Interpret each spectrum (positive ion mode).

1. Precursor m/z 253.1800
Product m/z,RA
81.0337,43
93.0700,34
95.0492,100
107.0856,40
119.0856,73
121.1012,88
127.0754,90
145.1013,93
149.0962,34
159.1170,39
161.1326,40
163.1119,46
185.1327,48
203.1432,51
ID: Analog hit: Dihydroartemisinin | CC1CCC2C(C)C(O)OC3OC4(C)CCC1C32OO4 | [M+H-H2O]+ | delta -13.9793 | +H2 -O. (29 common, 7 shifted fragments) That gives C15H25O3+. The formula is firmer than the structure. Observed at 8.9 min.
Peak assignments: 93.0700 = C7H9+ (C8H16O3 lost) | 95.0492 = C6H7O+ (C9H18O2 lost) | 107.0856 = C8H11+ (C7H14O3 lost) | 119.0856 = C9H11+ (C6H14O3 lost) | 149.0962 = C10H13O+ (C5H12O2 lost) | 159.1170 = C12H15+ (C3H10O3 lost) | 161.1326 = C12H17+ (C3H8O3 lost) | 163.1119 = C11H15O+ (C4H10O2 lost) | 185.1327 = C14H17+ (CH8O3 lost) | 203.1432 = C14H19O+ (CH6O2 lost)

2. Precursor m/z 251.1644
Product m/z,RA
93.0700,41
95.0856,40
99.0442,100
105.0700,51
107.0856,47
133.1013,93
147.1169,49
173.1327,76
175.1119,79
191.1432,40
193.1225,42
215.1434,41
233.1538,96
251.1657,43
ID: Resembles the [M+H]+ spectrum of 1-methyl-4-(6-methylhept-5-en-2-yl)-2,3-dioxabicyclo[2.2.2]oct-5-ene (CC(C)=CCCC(C)C12C=CC(C)(CC1)OO2, m/z 237.1849); the precursor differs by +O -H2. 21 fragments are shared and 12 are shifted. Ion C15H23O3+, neutral C15H22O3. The scaffold is a hypothesis. Observed at 8.8 min.
Peak assignments: 93.0700 = C7H9+ (C8H14O3 lost) | 95.0856 = C7H11+ (C8H12O3 lost) | 99.0442 = C5H7O2+ (C10H16O lost) | 105.0700 = C8H9+ (C7H14O3 lost) | 107.0856 = C8H11+ (C7H12O3 lost) | 133.1013 = C10H13+ (C5H10O3 lost) | 147.1169 = C11H15+ (C4H8O3 lost) | 175.1119 = C12H15O+ (C3H8O2 lost) | 191.1432 = C13H19O+ (C2H4O2 lost) | 193.1225 = C12H17O2+ (C3H6O lost) | 215.1434 = C15H19O+ (2 H2O lost) | 233.1538 = C15H21O2+ (H2O lost) | 251.1657 = C15H23O3+ (precursor)

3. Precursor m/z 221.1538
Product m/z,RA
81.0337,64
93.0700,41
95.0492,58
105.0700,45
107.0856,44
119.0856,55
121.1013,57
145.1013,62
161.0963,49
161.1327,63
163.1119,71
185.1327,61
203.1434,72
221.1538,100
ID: Ion formula C14H21O2+; adduct and structure open. Observed at 8.9 min.
Peak assignments: 81.0337 = C5H5O+ (C9H16O lost) | 93.0700 = C7H9+ (C7H12O2 lost) | 95.0492 = C6H7O+ (C8H14O lost) | 105.0700 = C8H9+ (C6H12O2 lost) | 107.0856 = C8H11+ (C6H10O2 lost) | 119.0856 = C9H11+ (C5H10O2 lost) | 145.1013 = C11H13+ (C3H8O2 lost) | 161.0963 = C11H13O+ (C3H8O lost) | 161.1327 = C12H17+ (C2H4O2 lost) | 163.1119 = C11H15O+ (C3H6O lost) | 185.1327 = C14H17+ (2 H2O lost) | 203.1434 = C14H19O+ (H2O lost) | 221.1538 = C14H21O2+ (precursor)

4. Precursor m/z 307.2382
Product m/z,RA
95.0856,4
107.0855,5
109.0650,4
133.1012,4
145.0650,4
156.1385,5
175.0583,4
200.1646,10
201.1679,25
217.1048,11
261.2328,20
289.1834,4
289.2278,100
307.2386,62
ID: Ion formula C18H31N2O2+; adduct and structure open. Observed at 8.8 min.
Peak assignments: 95.0856 = C7H11+ | 107.0855 = C8H11+ | 133.1012 = C10H13+ (C8H18N2O2 lost) | 145.0650 = C10H9O+ (C8H22N2O lost) | 156.1385 = C9H18NO+ (C9H13NO lost) | 200.1646 = C11H22NO2+ (C7H9N lost) | 261.2328 = C17H29N2+ (CH2O2 lost) | 289.2278 = C18H29N2O+ (H2O lost) | 307.2386 = C18H31N2O2+ (precursor)

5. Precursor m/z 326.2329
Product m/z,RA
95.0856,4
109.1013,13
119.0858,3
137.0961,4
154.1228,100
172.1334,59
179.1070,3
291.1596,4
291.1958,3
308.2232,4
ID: Ion formula C18H32NO4+; adduct and structure open. Observed at 8.9 min.
Peak assignments: 109.1013 = C8H13+ | 137.0961 = C9H13O+ (C9H19NO3 lost) | 154.1228 = C9H16NO+ (C9H16O3 lost) | 172.1334 = C9H18NO2+ (C9H14O2 lost)

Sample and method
Source given for the study: environmental samples
Instrument: Q Exactive
Study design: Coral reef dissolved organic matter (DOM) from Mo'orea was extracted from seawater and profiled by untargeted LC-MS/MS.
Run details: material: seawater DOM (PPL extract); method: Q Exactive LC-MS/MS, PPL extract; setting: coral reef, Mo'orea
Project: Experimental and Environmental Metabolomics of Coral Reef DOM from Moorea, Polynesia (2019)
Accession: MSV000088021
